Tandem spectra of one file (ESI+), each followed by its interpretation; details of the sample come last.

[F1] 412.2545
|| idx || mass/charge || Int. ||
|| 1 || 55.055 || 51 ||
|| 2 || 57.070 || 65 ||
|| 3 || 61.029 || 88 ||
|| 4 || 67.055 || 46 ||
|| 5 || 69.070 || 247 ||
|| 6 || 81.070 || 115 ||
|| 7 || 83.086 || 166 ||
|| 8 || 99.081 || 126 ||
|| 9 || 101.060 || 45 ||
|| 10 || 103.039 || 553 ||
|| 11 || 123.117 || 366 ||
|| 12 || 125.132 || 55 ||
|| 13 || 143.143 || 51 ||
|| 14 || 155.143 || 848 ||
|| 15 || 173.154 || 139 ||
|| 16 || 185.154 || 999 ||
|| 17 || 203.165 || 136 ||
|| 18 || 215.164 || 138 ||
Ion C18H38NO9+, likely [M+NH4]+ of C18H34O9; structure open. Confidence 0.95. Elutes at 9.2 min.
Assigned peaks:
  215.164 C12H23O3+
  203.165 C11H23O3+
  185.154 C11H21O2+
  173.154 C10H21O2+
  155.143 C10H19O+
  143.143 C9H19O+
  125.132 C9H17+
  123.117 C9H15+
  103.039 C4H7O3+
  101.060 C5H9O2+
  99.081 C6H11O+
  83.086 C6H11+
  81.070 C6H9+
  69.070 C5H9+
  67.055 C5H7+
  61.029 C2H5O2+
  57.070 C4H9+
  55.055 C4H7+

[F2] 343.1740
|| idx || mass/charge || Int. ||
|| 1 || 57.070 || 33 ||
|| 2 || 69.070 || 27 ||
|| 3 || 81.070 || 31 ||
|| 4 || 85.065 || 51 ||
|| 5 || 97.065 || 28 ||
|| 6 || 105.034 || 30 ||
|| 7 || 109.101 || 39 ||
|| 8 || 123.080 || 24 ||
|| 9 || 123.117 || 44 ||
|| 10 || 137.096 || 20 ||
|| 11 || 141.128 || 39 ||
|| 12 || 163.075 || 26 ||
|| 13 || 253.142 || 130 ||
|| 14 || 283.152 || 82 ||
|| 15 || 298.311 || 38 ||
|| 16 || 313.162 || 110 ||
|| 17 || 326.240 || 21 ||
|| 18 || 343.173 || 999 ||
Ion C15H28NaO7+, likely [M+Na]+ of C15H28O7; structure open. This ion alone may not settle the call. Confidence 0.91. Elutes at 9.3 min.
Assigned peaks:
  343.173 precursor
  313.162 C14H26NaO6+ (loss of CH2O)
  283.152 C13H24NaO5+ (loss of C2H4O2)
  163.075 C10H11O2+
  141.128 C9H17O+
  137.096 C9H13O+
  123.117 C9H15+
  123.080 C8H11O+
  109.101 C8H13+
  105.034 C7H5O+
  97.065 C6H9O+
  85.065 C5H9O+
  81.070 C6H9+
  69.070 C5H9+
  57.070 C4H9+

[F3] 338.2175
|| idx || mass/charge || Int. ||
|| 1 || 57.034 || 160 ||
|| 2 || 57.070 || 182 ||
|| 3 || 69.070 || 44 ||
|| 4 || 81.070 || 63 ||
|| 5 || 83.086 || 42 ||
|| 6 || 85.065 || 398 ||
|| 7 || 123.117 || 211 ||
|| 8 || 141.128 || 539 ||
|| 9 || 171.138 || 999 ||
Ion C15H32NO7+, likely [M+NH4]+ of C15H28O7; structure open. Confidence 0.98. Elutes at 9.3 min.
Assigned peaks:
  171.138 C10H19O2+
  141.128 C9H17O+
  123.117 C9H15+
  85.065 C5H9O+
  83.086 C6H11+
  81.070 C6H9+
  69.070 C5H9+
  57.070 C4H9+
  57.034 C3H5O+

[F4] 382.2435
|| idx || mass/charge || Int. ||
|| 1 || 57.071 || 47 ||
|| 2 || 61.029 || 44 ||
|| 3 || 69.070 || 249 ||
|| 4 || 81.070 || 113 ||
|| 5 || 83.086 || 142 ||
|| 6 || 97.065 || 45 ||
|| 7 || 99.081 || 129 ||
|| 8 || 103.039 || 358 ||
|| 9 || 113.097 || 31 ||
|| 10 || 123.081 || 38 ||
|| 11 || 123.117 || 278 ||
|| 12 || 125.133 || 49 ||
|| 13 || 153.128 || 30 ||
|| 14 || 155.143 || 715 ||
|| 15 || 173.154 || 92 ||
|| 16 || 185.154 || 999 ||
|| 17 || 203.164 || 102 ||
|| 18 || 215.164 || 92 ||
Ion C17H36NO8+, likely [M+NH4]+ of C17H32O8; structure open. Confidence 0.95. Elutes at 9.3 min.
Assigned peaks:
  215.164 C12H23O3+
  203.164 C11H23O3+
  185.154 C11H21O2+
  173.154 C10H21O2+
  155.143 C10H19O+
  125.133 C9H17+
  123.117 C9H15+
  103.039 C4H7O3+
  99.081 C6H11O+
  97.065 C6H9O+
  83.086 C6H11+
  81.070 C6H9+
  69.070 C5H9+
  61.029 C2H5O2+
  57.071 C4H9+

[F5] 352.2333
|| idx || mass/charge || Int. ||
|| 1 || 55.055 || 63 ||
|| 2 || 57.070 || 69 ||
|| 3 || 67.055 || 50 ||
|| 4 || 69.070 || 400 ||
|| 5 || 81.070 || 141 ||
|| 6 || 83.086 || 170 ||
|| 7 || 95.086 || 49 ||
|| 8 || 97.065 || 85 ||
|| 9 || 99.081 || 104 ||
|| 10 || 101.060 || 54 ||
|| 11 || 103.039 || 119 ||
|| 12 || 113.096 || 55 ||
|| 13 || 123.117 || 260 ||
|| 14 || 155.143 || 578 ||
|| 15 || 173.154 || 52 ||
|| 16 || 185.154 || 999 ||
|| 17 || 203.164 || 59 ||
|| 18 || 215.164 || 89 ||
Ion C16H34NO7+, likely [M+NH4]+ of C16H30O7; structure open. Class: Carboxylic acids and derivatives. Confidence 0.96. Elutes at 9.4 min.
Assigned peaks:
  215.164 C12H23O3+
  203.164 C11H23O3+
  185.154 C11H21O2+
  173.154 C10H21O2+
  155.143 C10H19O+
  123.117 C9H15+
  113.096 C7H13O+
  103.039 C4H7O3+
  101.060 C5H9O2+
  99.081 C6H11O+
  97.065 C6H9O+
  95.086 C7H11+
  83.086 C6H11+
  81.070 C6H9+
  69.070 C5H9+
  67.055 C5H7+
  57.070 C4H9+
  55.055 C4H7+

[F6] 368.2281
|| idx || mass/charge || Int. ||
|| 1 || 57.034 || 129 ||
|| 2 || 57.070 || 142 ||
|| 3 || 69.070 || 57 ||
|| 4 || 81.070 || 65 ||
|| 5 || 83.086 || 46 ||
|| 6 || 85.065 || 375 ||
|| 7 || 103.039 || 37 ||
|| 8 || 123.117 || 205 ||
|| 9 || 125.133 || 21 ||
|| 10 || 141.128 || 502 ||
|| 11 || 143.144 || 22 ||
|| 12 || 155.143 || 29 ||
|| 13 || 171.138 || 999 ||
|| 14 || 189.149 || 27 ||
Ion C16H34NO8+, likely [M+NH4]+ of C16H30O8; structure open. Confidence 0.96. Elutes at 9.4 min.
Assigned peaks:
  171.138 C10H19O2+
  141.128 C9H17O+
  123.117 C9H15+
  85.065 C5H9O+
  83.086 C6H11+
  81.070 C6H9+
  69.070 C5H9+
  57.070 C4H9+
  57.034 C3H5O+

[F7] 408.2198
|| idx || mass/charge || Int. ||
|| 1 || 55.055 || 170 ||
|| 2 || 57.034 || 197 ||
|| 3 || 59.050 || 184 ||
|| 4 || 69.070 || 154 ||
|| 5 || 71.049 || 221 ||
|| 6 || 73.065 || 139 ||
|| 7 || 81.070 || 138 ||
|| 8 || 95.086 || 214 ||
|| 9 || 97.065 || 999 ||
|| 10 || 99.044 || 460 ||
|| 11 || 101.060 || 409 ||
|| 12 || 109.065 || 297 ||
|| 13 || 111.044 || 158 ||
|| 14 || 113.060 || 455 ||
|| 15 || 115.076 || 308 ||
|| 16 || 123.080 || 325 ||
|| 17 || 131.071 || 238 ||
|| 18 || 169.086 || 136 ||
Ion C18H34NO9+, likely [M+NH4]+ of C18H30O9; structure open. Confidence 0.97. Elutes at 9.4 min.
Assigned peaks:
  169.086 C9H13O3+
  131.071 C6H11O3+
  123.080 C8H11O+
  115.076 C6H11O2+
  113.060 C6H9O2+
  111.044 C6H7O2+
  109.065 C7H9O+
  101.060 C5H9O2+
  99.044 C5H7O2+
  97.065 C6H9O+
  95.086 C7H11+
  81.070 C6H9+
  73.065 C4H9O+
  71.049 C4H7O+
  69.070 C5H9+
  59.050 C3H7O+
  57.034 C3H5O+
  55.055 C4H7+

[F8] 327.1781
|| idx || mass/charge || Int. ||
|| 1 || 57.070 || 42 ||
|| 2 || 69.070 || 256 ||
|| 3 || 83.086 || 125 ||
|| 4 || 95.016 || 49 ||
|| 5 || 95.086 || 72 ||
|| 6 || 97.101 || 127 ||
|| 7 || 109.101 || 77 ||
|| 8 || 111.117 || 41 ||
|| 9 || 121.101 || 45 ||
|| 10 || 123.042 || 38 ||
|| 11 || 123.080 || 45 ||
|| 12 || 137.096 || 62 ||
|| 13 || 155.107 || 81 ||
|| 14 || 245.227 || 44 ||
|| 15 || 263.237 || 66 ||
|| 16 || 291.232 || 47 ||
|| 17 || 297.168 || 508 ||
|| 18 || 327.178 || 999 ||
Ion C15H28NaO6+, likely [M+Na]+ of C15H28O6; structure open. This ion alone may not settle the call. Confidence 0.91. Elutes at 9.8 min.
Assigned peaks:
  327.178 precursor
  297.168 C14H26NaO5+ (loss of CH2O)
  155.107 C9H15O2+
  137.096 C9H13O+
  123.080 C8H11O+
  123.042 C5H8NaO2+
  121.101 C9H13+
  111.117 C8H15+
  109.101 C8H13+
  97.101 C7H13+
  95.086 C7H11+
  83.086 C6H11+
  69.070 C5H9+
  57.070 C4H9+

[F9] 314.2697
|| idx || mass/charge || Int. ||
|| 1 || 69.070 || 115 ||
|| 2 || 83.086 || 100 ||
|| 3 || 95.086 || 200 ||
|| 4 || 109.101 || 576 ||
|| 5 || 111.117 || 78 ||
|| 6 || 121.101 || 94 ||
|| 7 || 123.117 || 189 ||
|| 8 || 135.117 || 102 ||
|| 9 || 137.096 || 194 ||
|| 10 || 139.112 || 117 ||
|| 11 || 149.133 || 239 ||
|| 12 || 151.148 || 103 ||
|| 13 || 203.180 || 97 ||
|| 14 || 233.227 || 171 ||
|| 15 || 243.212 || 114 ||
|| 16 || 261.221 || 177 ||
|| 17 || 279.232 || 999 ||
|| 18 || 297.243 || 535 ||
Ion C18H36NO3+, likely [M+NH4]+ of C18H32O3; structure open. Confidence 0.99. Elutes at 9.8 min.
Assigned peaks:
  297.243 C18H33O3+ (loss of NH3)
  279.232 C18H31O2+ (loss of H2O + NH3)
  261.221 C18H29O+ (loss of 2 H2O + NH3)
  243.212 C18H27+ (loss of H9NO3)
  233.227 C17H29+ (loss of CH7NO3)
  203.180 C15H23+
  151.148 C11H19+
  149.133 C11H17+
  139.112 C9H15O+
  137.096 C9H13O+
  135.117 C10H15+
  123.117 C9H15+
  121.101 C9H13+
  111.117 C8H15+
  109.101 C8H13+
  95.086 C7H11+
  83.086 C6H11+
  69.070 C5H9+

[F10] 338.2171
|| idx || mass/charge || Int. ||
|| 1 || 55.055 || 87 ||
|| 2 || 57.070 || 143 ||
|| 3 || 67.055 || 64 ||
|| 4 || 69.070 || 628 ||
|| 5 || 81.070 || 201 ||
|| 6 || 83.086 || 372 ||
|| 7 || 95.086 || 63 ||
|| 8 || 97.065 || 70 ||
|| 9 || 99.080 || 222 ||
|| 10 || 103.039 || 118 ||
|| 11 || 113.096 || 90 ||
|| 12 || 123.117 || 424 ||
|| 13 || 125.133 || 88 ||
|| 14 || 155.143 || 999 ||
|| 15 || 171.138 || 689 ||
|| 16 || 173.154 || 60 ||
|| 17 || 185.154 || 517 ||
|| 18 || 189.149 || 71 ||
Ion C15H32NO7+, likely [M+NH4]+ of C15H28O7; structure open. Confidence 0.91. Elutes at 9.9 min.
Assigned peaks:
  189.149 C10H21O3+
  185.154 C11H21O2+
  173.154 C10H21O2+
  171.138 C10H19O2+
  155.143 C10H19O+
  125.133 C9H17+
  123.117 C9H15+
  113.096 C7H13O+
  103.039 C4H7O3+
  99.080 C6H11O+
  97.065 C6H9O+
  95.086 C7H11+
  83.086 C6H11+
  81.070 C6H9+
  69.070 C5H9+
  67.055 C5H7+
  57.070 C4H9+
  55.055 C4H7+

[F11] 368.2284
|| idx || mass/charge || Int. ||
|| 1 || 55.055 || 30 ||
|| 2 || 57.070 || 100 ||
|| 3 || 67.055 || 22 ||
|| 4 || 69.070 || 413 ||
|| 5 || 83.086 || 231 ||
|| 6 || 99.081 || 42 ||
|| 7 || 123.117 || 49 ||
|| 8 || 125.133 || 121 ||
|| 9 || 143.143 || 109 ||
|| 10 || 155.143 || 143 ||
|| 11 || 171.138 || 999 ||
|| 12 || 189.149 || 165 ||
Ion C16H34NO8+, likely [M+NH4]+ of C16H30O8; structure open. Confidence 0.93. Elutes at 9.9 min.
Assigned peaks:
  189.149 C10H21O3+
  171.138 C10H19O2+
  155.143 C10H19O+
  143.143 C9H19O+
  125.133 C9H17+
  123.117 C9H15+
  99.081 C6H11O+
  83.086 C6H11+
  69.070 C5H9+
  57.070 C4H9+

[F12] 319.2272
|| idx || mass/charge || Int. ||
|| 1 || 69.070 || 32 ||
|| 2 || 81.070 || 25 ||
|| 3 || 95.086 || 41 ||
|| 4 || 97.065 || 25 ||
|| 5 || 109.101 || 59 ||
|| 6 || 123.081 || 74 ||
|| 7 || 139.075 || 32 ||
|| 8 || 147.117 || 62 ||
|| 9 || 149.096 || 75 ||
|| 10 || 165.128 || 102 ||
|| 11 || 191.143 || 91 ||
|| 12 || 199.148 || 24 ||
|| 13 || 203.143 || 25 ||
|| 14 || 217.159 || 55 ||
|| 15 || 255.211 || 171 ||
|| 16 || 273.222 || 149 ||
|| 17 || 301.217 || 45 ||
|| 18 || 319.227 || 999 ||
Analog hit: 7-hydroxy-1,4a-dimethyl-9-oxo-7-propan-2-yl-2,3,4,4b,5,6,10,10a-octahydrophenanthrene-1-carboxylic acid | CC(C)C1(O)C=C2C(=O)CC3C(C)(C(=O)O)CCCC3(C)C2CC1 | [M+H-H2O]+ | delta +2.0157 | +H2. 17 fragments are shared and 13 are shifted. That gives C20H31O3+. The formula is firmer than the structure. Elutes at 9.9 min.
Assigned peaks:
  319.227 precursor
  301.217 C20H29O2+ (loss of H2O)
  273.222 C19H29O+ (loss of CH2O2)
  255.211 C19H27+ (loss of CH2O2 + H2O)
  217.159 C15H21O+
  203.143 C14H19O+
  199.148 C15H19+
  191.143 C13H19O+
  165.128 C11H17O+
  149.096 C10H13O+
  147.117 C11H15+
  139.075 C8H11O2+
  109.101 C8H13+
  95.086 C7H11+
  81.070 C6H9+

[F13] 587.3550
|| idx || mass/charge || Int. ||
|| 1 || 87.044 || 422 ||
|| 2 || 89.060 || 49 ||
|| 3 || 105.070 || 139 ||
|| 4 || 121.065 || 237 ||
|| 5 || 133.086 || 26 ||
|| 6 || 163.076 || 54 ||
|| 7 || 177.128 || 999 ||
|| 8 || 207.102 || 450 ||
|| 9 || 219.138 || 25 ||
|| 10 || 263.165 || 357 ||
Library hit: O(CCOCCOCCOC(=O)CCc1cc(C)c(O)c(C(C)(C)C)c1)C(=O)CCc1cc(C)c(O)c(C(C)(C)C)c1; C34H50O8; [M+H]+. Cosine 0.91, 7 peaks. Elutes at 9.9 min.
Assigned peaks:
  263.165 C16H23O3+ (*CCOC(=O)CCc1cc(C)c(O)c(C(C)(C)C)c1)
  219.138 C14H19O2+ (*C(=O)CCc1cc(C)c(O)c(C(C)(C)C)c1)
  207.102 C12H15O3+
  177.128 C12H17O+ (*Cc1cc(C)c(O)c(C(C)(C)C)c1)
  163.076 C10H11O2+
  121.065 C8H9O+
  87.044 C4H7O2+

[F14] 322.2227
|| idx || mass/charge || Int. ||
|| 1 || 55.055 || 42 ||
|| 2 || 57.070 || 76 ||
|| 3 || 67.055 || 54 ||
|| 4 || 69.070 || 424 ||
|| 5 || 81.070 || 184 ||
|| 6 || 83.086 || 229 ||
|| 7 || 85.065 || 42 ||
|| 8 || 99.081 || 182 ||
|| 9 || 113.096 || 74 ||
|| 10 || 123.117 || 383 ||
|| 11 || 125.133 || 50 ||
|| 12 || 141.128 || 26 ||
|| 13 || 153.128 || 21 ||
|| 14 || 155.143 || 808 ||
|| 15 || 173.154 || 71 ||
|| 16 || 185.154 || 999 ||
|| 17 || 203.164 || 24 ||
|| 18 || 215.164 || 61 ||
Ion C15H32NO6+, likely [M+NH4]+ of C15H28O6; structure open. Confidence 0.97. Elutes at 10.0 min.
Possible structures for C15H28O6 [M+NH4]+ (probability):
  9-(acetyloxymethoxy)nonoxymethyl acetate, CC(=O)OCOCCCCCCCCCOCOC(C)=O (16%)
  not listed (84%)
Assigned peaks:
  215.164 C12H23O3+
  185.154 C11H21O2+
  173.154 C10H21O2+
  155.143 C10H19O+
  125.133 C9H17+
  123.117 C9H15+
  113.096 C7H13O+
  99.081 C6H11O+
  85.065 C5H9O+
  83.086 C6H11+
  81.070 C6H9+
  69.070 C5H9+
  67.055 C5H7+
  57.070 C4H9+
  55.055 C4H7+

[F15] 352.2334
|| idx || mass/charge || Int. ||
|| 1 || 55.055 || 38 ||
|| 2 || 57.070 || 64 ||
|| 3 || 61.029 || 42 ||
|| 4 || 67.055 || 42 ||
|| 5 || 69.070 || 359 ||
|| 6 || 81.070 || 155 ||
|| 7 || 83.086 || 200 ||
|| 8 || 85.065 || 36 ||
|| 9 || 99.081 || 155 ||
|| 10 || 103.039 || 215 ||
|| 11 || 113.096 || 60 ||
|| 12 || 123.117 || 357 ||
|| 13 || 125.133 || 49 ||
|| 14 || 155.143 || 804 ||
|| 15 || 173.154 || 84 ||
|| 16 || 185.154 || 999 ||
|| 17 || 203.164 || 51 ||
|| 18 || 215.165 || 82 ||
Ion C16H34NO7+, likely [M+NH4]+ of C16H30O7; structure open. Confidence 0.98. Elutes at 10.0 min.
Assigned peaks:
  215.165 C12H23O3+
  203.164 C11H23O3+
  185.154 C11H21O2+
  173.154 C10H21O2+
  155.143 C10H19O+
  125.133 C9H17+
  123.117 C9H15+
  113.096 C7H13O+
  103.039 C4H7O3+
  99.081 C6H11O+
  83.086 C6H11+
  81.070 C6H9+
  69.070 C5H9+
  67.055 C5H7+
  61.029 C2H5O2+
  57.070 C4H9+

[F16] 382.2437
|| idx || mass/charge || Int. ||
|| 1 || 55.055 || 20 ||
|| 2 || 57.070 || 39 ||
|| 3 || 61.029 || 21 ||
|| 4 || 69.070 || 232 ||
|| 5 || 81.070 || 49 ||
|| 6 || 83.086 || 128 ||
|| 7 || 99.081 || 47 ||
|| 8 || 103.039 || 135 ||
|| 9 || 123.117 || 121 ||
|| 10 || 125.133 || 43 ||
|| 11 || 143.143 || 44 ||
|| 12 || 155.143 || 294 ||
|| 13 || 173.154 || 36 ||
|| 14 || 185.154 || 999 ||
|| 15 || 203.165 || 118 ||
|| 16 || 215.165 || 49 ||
Ion C17H36NO8+, likely [M+NH4]+ of C17H32O8; structure open. Confidence 0.95. Elutes at 10.1 min.
Assigned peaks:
  215.165 C12H23O3+
  203.165 C11H23O3+
  185.154 C11H21O2+
  155.143 C10H19O+
  143.143 C9H19O+
  125.133 C9H17+
  123.117 C9H15+
  103.039 C4H7O3+
  99.081 C6H11O+
  83.086 C6H11+
  81.070 C6H9+
  69.070 C5H9+

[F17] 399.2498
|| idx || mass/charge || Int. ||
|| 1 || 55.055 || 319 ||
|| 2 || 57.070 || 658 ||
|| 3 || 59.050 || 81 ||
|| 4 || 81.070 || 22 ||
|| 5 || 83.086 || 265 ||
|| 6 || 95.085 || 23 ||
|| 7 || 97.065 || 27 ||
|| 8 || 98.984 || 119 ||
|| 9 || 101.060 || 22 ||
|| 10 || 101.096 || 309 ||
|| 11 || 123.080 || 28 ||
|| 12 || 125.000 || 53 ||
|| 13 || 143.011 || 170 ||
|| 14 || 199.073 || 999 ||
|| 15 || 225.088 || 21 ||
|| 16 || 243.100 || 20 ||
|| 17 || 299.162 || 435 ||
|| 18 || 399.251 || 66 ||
Tri(butoxyethyl)phosphate, CCCCOCCOP(=O)(OCCOCCCC)OCCOCCCC; C18H39O7P, [M+H]+. No standard was run. Confidence 0.97. Elutes at 10.1 min.
Possible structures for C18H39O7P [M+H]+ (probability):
  Tri(butoxyethyl)phosphate, CCCCOCCOP(=O)(OCCOCCCC)OCCOCCCC (97%)
  not listed (3%)
Assigned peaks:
  399.251 precursor
  299.162 C12H28O6P+ (*OP(=O)(OCCOCCCC)OCCOCCCC)
  199.073 C6H16O5P+
  143.011 C2H8O5P+
  125.000 C2H6O4P+
  101.096 C6H13O+ (*CCOCCCC)
  98.984 H4O4P+
  83.086 C6H11+
  59.050 C3H7O+
  57.070 C4H9+ (*CCCC)
  55.055 C4H7+

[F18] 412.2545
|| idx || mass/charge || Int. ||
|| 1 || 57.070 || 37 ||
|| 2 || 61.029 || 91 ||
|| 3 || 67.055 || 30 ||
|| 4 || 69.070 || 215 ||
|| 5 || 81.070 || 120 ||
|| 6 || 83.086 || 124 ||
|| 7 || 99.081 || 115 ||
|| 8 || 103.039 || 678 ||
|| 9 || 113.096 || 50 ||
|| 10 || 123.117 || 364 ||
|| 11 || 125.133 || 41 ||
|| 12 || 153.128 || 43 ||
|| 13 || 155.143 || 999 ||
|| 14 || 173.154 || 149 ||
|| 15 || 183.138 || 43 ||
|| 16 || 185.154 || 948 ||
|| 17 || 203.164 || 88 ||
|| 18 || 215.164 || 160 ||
Ion C18H38NO9+, likely [M+NH4]+ of C18H34O9; structure open. Confidence 0.96. Elutes at 10.2 min.
Assigned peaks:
  215.164 C12H23O3+
  203.164 C11H23O3+
  185.154 C11H21O2+
  183.138 C11H19O2+
  173.154 C10H21O2+
  155.143 C10H19O+
  153.128 C10H17O+
  125.133 C9H17+
  123.117 C9H15+
  113.096 C7H13O+
  103.039 C4H7O3+
  99.081 C6H11O+
  83.086 C6H11+
  81.070 C6H9+
  69.070 C5H9+
  61.029 C2H5O2+

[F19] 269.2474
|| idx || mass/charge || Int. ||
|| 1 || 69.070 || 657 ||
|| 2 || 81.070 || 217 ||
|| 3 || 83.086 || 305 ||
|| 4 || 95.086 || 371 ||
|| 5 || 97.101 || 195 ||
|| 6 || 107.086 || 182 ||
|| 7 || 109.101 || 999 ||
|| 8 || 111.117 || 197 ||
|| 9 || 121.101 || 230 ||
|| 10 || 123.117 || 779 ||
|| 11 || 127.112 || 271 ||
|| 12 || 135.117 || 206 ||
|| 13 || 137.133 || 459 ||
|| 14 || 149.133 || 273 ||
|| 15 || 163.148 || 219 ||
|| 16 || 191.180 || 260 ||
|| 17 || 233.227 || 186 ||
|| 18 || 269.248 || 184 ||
Ion C17H33O2+, likely [M+H]+ of C17H32O2; structure open. Confidence 0.86. Elutes at 10.3 min.
Possible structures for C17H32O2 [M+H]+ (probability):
  CC(O)CC1C(C)(O)CCC2C(C)(C)CCCC21C (16%)
  not listed (84%)
Assigned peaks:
  269.248 precursor
  233.227 C17H29+ (loss of 2 H2O)
  191.180 C14H23+ (loss of C3H10O2)
  137.133 C10H17+
  135.117 C10H15+
  127.112 C8H15O+
  123.117 C9H15+
  121.101 C9H13+
  111.117 C8H15+
  109.101 C8H13+
  107.086 C8H11+
  97.101 C7H13+
  95.086 C7H11+
  83.086 C6H11+
  81.070 C6H9+
  69.070 C5H9+

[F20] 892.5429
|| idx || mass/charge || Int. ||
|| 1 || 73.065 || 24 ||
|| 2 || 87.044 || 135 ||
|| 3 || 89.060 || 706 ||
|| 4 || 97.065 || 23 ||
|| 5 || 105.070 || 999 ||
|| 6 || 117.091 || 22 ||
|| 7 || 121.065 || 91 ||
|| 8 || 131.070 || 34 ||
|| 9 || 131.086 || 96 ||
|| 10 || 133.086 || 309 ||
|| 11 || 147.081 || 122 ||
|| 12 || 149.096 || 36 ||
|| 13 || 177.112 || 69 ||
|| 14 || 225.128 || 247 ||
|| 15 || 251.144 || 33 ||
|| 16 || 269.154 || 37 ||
Ion C48H78NO14+, likely [M+NH4]+ of C48H74O14; structure open. Confidence 0.95. Elutes at 10.3 min.
Possible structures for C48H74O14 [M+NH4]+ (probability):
  CC(c1ccccc1)c1ccc(OCCOCCOCCOCCOCCOCCOCCOCCOCCOCCOCCOCCOCCO)c(C(C)c2ccccc2)c1 (30%)
  not listed (70%)
Assigned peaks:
  225.128 C16H17O+
  147.081 C10H11O+
  131.086 C10H11+
  121.065 C8H9O+
  105.070 C8H9+
  87.044 C4H7O2+

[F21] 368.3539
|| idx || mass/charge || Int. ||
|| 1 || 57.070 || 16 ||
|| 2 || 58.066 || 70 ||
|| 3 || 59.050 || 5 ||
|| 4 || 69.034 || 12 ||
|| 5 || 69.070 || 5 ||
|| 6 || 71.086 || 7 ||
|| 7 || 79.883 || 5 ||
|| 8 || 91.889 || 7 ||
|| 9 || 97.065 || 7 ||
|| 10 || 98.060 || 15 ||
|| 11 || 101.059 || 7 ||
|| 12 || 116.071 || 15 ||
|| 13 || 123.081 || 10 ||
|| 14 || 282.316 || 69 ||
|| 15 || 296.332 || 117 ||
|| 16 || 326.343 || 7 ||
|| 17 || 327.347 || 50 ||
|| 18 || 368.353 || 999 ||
The ion is C23H46NO2+. Confidence 0.98. Elutes at 10.3 min.
Assigned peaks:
  368.353 precursor
  326.343 C21H44NO+ (loss of C2H2O)
  296.332 C20H42N+ (loss of C3H4O2)
  282.316 C19H40N+ (loss of C4H6O2)
  123.081 C8H11O+
  116.071 C5H10NO2+
  101.059 C5H9O2+
  98.060 C5H8NO+
  97.065 C6H9O+
  71.086 C5H11+
  69.070 C5H9+
  69.034 C4H5O+
  59.050 C3H7O+
  58.066 C3H8N+
  57.070 C4H9+

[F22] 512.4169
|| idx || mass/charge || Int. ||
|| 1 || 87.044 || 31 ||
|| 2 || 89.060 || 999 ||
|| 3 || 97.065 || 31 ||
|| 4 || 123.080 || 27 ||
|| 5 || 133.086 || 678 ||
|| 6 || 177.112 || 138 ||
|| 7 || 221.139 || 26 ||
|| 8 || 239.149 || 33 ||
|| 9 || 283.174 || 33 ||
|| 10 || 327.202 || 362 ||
Ion C26H58NO8+, likely [M+NH4]+ of C26H54O8; structure open. Class: Organooxygen compounds. Confidence 0.96. Elutes at 10.5 min.
Possible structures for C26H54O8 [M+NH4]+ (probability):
  Dodecylheptaglycol, CCCCCCCCCCCCOCCOCCOCCOCCOCCOCCOCCO (30%)
  CCCCCCCCCCC(C)OCCOCCOCCOCCOCCOCCOCCO (in silico) (5%)
  not listed (65%)
Assigned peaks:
  327.202 C14H31O8+
  177.112 C8H17O4+
  133.086 C6H13O3+
  89.060 C4H9O2+

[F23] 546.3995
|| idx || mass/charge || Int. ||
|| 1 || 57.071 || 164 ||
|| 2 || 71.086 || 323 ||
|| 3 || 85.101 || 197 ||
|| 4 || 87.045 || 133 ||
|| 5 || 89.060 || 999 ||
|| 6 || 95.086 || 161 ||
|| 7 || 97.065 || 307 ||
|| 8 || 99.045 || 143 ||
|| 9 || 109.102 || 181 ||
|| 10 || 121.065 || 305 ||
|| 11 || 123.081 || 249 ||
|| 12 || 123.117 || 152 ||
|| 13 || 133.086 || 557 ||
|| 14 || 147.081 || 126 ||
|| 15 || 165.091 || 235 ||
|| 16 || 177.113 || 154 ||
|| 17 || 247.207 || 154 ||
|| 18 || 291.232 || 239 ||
The ion is C29H56NO8+. Confidence 1.00. Elutes at 10.5 min.
Assigned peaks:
  291.232 C19H31O2+
  247.207 C17H27O+
  165.091 C10H13O2+
  147.081 C10H11O+
  123.117 C9H15+
  123.081 C8H11O+
  121.065 C8H9O+
  109.102 C8H13+
  99.045 C5H7O2+
  97.065 C6H9O+
  95.086 C7H11+
  87.045 C4H7O2+
  85.101 C6H13+
  71.086 C5H11+
  57.071 C4H9+

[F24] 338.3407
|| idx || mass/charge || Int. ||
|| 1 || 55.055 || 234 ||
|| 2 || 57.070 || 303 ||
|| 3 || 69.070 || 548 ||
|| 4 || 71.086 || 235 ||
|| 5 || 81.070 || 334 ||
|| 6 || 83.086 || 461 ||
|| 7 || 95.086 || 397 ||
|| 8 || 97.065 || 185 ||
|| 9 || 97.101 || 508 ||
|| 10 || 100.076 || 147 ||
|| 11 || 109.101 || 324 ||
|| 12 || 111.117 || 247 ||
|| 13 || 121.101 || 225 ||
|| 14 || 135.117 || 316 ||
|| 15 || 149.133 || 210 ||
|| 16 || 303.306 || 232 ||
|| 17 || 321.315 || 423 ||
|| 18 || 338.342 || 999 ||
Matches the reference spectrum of FA 22:1 amide: C22H43NO, ion [M+H]+. Elutes at 10.6 min.
Assigned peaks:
  338.342 precursor
  321.315 C22H41O+ (loss of NH3)
  303.306 C22H39+ (loss of H2O + NH3)
  149.133 C11H17+
  135.117 C10H15+
  121.101 C9H13+
  111.117 C8H15+
  109.101 C8H13+
  100.076 C5H10NO+
  97.101 C7H13+
  97.065 C6H9O+
  95.086 C7H11+
  83.086 C6H11+
  81.070 C6H9+
  71.086 C5H11+
  69.070 C5H9+
  57.070 C4H9+
  55.055 C4H7+

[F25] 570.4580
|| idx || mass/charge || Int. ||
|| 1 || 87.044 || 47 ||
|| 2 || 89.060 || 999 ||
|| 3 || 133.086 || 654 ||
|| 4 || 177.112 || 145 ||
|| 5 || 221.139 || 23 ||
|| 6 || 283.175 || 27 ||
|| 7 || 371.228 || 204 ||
Ion C29H64NO9+, likely [M+NH4]+ of C29H60O9; structure open. Class: Organooxygen compounds. Confidence 0.96. Elutes at 10.7 min.
Possible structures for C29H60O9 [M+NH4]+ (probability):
  CCCCCCCCCCCC(C)OCCOCCOCCOCCOCCOCCOCCOCCO (26%)
  CCCCCCCCCCCCCOCCOCCOCCOCCOCCOCCOCCOCCO (14%)
  CCCCCCCCCCC(CC)OCCOCCOCCOCCOCCOCCOCCOCCO (in silico) (4%)
  CCCCCCC(CCCCCC)OCCOCCOCCOCCOCCOCCOCCOCCO (in silico) (3%)
  not listed (53%)
Assigned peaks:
  371.228 C16H35O9+
  177.112 C8H17O4+
  133.086 C6H13O3+
  89.060 C4H9O2+
  87.044 C4H7O2+

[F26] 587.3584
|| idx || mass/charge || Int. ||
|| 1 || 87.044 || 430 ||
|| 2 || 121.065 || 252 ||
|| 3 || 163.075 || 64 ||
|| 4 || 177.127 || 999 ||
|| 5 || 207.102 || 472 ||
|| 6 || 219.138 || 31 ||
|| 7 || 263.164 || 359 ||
[M+H]+ of C34H50O8; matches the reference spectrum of Cc1cc(CCC(=O)OCCOCCOCCOC(=O)CCc2cc(C)c(O)c(C(C)(C)C)c2)cc(C(C)(C)C)c1O. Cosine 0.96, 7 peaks. Elutes at 10.7 min.
Assigned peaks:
  263.164 C16H23O3+ (*CCOC(=O)CCc1cc(C)c(O)c(C(C)(C)C)c1)
  219.138 C14H19O2+ (*C(=O)CCc1cc(C)c(O)c(C(C)(C)C)c1)
  207.102 C12H15O3+
  177.127 C12H17O+ (*Cc1cc(C)c(O)c(C(C)(C)C)c1)
  163.075 C10H11O2+
  121.065 C8H9O+
  87.044 C4H7O2+

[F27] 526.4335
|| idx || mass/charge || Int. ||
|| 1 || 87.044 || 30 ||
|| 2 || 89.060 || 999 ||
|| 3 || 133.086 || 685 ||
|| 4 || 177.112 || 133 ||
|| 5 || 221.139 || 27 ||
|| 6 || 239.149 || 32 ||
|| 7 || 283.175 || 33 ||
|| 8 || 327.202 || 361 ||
Ion C27H60NO8+, likely [M+NH4]+ of C27H56O8; structure open. Confidence 0.99. Elutes at 10.7 min.
Possible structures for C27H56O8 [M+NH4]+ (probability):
  CCCCCCCCCCCCCOCCOCCOCCOCCOCCOCCOCCO (19%)
  CCCCCCCCCCCC(C)OCCOCCOCCOCCOCCOCCOCCO (in silico) (10%)
  not listed (71%)
Assigned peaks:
  327.202 C14H31O8+

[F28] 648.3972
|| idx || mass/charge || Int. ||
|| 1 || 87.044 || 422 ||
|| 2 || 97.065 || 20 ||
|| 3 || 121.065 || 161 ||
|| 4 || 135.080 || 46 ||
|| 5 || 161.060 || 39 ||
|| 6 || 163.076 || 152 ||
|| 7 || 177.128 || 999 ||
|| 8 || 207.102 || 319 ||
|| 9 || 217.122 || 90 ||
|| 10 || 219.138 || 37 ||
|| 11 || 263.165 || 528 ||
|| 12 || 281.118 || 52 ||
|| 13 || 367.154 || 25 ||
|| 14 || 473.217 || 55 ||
Unassigned. Elutes at 10.7 min.

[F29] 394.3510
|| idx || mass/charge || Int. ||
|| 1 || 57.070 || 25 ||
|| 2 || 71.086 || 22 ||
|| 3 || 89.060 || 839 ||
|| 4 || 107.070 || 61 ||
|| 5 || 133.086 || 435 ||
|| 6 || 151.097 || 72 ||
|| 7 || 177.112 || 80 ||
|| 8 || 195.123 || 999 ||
Ion C21H48NO5+, likely [M+NH4]+ of C21H44O5; structure open. Class: Organooxygen compounds. Confidence 0.98. Elutes at 10.8 min.
Possible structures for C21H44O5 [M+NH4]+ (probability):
  2-[2-[2-(2-tridecoxyethoxy)ethoxy]ethoxy]ethanol, CCCCCCCCCCCCCOCCOCCOCCOCCO (13%)
  2-[2-[2-(2-tridecan-7-yloxyethoxy)ethoxy]ethoxy]ethanol, CCCCCCC(CCCCCC)OCCOCCOCCOCCO (6%)
  CCCCCCCCCCCC(C)OCCOCCOCCOCCO (in silico) (4%)
  not listed (77%)
Assigned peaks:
  195.123 C8H19O5+
  151.097 C6H15O4+
  107.070 C4H11O3+

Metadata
Mass spectrometer: Q Exactive
Sample: run type: blank
Study: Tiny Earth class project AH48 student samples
Tags: Tiny Earth, AH 48, student experiment
